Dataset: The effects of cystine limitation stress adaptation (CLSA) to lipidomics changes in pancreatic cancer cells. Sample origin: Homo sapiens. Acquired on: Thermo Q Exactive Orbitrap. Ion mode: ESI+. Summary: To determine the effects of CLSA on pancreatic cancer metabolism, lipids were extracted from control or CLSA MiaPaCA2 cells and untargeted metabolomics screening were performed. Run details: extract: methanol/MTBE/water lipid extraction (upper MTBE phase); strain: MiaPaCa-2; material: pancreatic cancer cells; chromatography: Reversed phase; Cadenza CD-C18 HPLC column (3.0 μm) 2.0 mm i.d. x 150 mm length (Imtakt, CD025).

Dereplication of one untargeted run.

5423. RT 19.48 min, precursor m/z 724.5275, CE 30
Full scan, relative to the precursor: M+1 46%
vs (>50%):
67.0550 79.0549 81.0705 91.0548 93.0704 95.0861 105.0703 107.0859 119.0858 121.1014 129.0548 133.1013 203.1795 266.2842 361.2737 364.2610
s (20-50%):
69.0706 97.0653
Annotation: Ion formula C41H75NO7P+; adduct and structure open. Confidence 0.99.
Fragment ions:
- m/z 364.2610 C18H39NO4P+
- m/z 361.2737 C23H37O3+
- m/z 266.2842 C18H36N+
- m/z 203.1795 C15H23+
- m/z 133.1013 C10H13+
- m/z 129.0548 C6H9O3+
- m/z 121.1014 C9H13+
- m/z 119.0858 C9H11+
- m/z 107.0859 C8H11+
- m/z 105.0703 C8H9+
- m/z 97.0653 C6H9O+
- m/z 95.0861 C7H11+
- m/z 93.0704 C7H9+
- m/z 91.0548 C7H7+
- m/z 81.0705 C6H9+
- m/z 79.0549 C6H7+
- m/z 69.0706 C5H9+
- m/z 67.0550 C5H7+

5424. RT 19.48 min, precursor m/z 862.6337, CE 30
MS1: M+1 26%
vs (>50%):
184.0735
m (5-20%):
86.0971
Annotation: Level 3: PC 42:6 | C50H88NO8P | [M+H]+. Only the total of carbons and double bonds is known.
Fragment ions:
- m/z 184.0735 C5H15NO4P+
- m/z 86.0971 C5H12N+

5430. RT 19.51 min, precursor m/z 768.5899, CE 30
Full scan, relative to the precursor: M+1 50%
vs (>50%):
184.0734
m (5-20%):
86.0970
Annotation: [M+H]+ of PC O-36:4, C44H82NO7P (rule-based lipid annotation). Only the total of carbons and double bonds is known.
Fragment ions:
- m/z 184.0734 C5H15NO4P+
- m/z 86.0970 C5H12N+

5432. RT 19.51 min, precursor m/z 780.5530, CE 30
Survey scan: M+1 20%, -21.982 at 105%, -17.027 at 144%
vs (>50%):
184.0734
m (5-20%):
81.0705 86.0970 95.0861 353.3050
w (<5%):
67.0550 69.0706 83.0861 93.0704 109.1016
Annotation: Ion formula C42H80NNaO8P+; adduct and structure open. Class: Glycerophospholipids. Another ion of the same compound would help confirm this. Confidence 0.98.
Fragment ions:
- m/z 353.3050 C22H41O3+
- m/z 95.0861 C7H11+
- m/z 86.0970 C5H12N+
- m/z 81.0705 C6H9+

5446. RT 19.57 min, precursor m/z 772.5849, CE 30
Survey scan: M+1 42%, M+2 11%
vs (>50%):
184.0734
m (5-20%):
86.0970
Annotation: Ion formula C43H83NO8P+; adduct and structure open. Confidence 1.00.
Fragment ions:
- m/z 184.0734 C5H15NO4P+
- m/z 86.0970 C5H12N+

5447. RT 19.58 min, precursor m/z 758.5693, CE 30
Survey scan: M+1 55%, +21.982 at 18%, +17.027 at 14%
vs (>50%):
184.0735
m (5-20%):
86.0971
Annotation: Lipid PC 34:2 (C42H80NO8P, [M+H]+); chains and positions are not fixed. Confidence 0.99.
Fragment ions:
- m/z 184.0735 C5H15NO4P+
- m/z 86.0971 C5H12N+

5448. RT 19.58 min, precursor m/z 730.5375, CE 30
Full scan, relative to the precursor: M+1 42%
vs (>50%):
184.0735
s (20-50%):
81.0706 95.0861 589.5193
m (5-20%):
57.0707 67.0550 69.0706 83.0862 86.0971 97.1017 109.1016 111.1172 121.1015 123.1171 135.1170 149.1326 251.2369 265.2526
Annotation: Ion formula C40H77NO8P+; adduct and structure open. Confidence 1.00.
Fragment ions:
- m/z 589.5193 C38H69O4+
- m/z 265.2526 C18H33O+
- m/z 251.2369 C17H31O+
- m/z 184.0735 C5H15NO4P+
- m/z 149.1326 C11H17+
- m/z 135.1170 C10H15+
- m/z 123.1171 C9H15+
- m/z 121.1015 C9H13+
- m/z 111.1172 C8H15+
- m/z 109.1016 C8H13+
- m/z 97.1017 C7H13+
- m/z 95.0861 C7H11+
- m/z 86.0971 C5H12N+
- m/z 83.0862 C6H11+
- m/z 81.0706 C6H9+
- m/z 69.0706 C5H9+
- m/z 67.0550 C5H7+
- m/z 57.0707 C4H9+

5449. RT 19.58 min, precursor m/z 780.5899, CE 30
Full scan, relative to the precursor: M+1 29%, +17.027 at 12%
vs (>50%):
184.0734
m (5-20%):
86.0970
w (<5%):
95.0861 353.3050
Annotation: Ion formula C45H83NO7P+; adduct and structure open. Confidence 0.99.
Fragment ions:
- m/z 184.0734 C5H15NO4P+
- m/z 86.0970 C5H12N+

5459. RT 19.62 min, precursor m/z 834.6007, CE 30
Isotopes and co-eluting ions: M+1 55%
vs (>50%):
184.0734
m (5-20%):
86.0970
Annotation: Lipid: PC 40:6 (C48H84NO8P, [M+H]+). Only the total of carbons and double bonds is known.
Fragment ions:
- m/z 184.0734 C5H15NO4P+
- m/z 86.0970 C5H12N+

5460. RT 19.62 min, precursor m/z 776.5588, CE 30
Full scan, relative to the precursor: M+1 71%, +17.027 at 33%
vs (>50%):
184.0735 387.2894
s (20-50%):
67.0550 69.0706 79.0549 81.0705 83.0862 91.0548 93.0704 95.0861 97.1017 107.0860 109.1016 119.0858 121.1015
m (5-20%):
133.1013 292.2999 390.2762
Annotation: Ion formula C45H79NO7P+; adduct and structure open. Class: Glycerophospholipids. Confidence 0.95.
Fragment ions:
- m/z 390.2762 C20H41NO4P+
- m/z 387.2894 C25H39O3+
- m/z 292.2999 C20H38N+
- m/z 184.0735 C5H15NO4P+
- m/z 133.1013 C10H13+
- m/z 121.1015 C9H13+
- m/z 119.0858 C9H11+
- m/z 109.1016 C8H13+
- m/z 107.0860 C8H11+
- m/z 97.1017 C7H13+
- m/z 95.0861 C7H11+
- m/z 93.0704 C7H9+
- m/z 91.0548 C7H7+
- m/z 83.0862 C6H11+
- m/z 81.0705 C6H9+
- m/z 79.0549 C6H7+
- m/z 69.0706 C5H9+
- m/z 67.0550 C5H7+

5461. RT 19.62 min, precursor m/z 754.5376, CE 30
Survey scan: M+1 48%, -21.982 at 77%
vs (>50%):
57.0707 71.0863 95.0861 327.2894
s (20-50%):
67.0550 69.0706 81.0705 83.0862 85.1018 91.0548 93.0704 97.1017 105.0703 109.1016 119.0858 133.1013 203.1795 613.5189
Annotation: Ion formula C42H77NO8P+; adduct and structure open. Confidence 0.98.
Fragment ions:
- m/z 613.5189 C40H69O4+
- m/z 327.2894 C20H39O3+
- m/z 203.1795 C15H23+
- m/z 133.1013 C10H13+
- m/z 119.0858 C9H11+
- m/z 109.1016 C8H13+
- m/z 105.0703 C8H9+
- m/z 97.1017 C7H13+
- m/z 95.0861 C7H11+
- m/z 93.0704 C7H9+
- m/z 91.0548 C7H7+
- m/z 85.1018 C6H13+
- m/z 83.0862 C6H11+
- m/z 81.0705 C6H9+
- m/z 71.0863 C5H11+
- m/z 69.0706 C5H9+
- m/z 67.0550 C5H7+
- m/z 57.0707 C4H9+

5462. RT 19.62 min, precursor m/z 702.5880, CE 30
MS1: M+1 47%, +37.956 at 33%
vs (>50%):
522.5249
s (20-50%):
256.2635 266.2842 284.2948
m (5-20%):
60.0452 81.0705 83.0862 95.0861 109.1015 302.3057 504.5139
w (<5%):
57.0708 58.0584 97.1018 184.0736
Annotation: Tentative: HexCer 34:0;O2 (C40H79NO8, [M+H]+).
Fragment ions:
- m/z 522.5249 C34H68NO2+
- m/z 504.5139 C34H66NO+
- m/z 302.3057 C18H40NO2+
- m/z 284.2948 C18H38NO+
- m/z 266.2842 C18H36N+
- m/z 256.2635 C16H34NO+
- m/z 95.0861 C7H11+
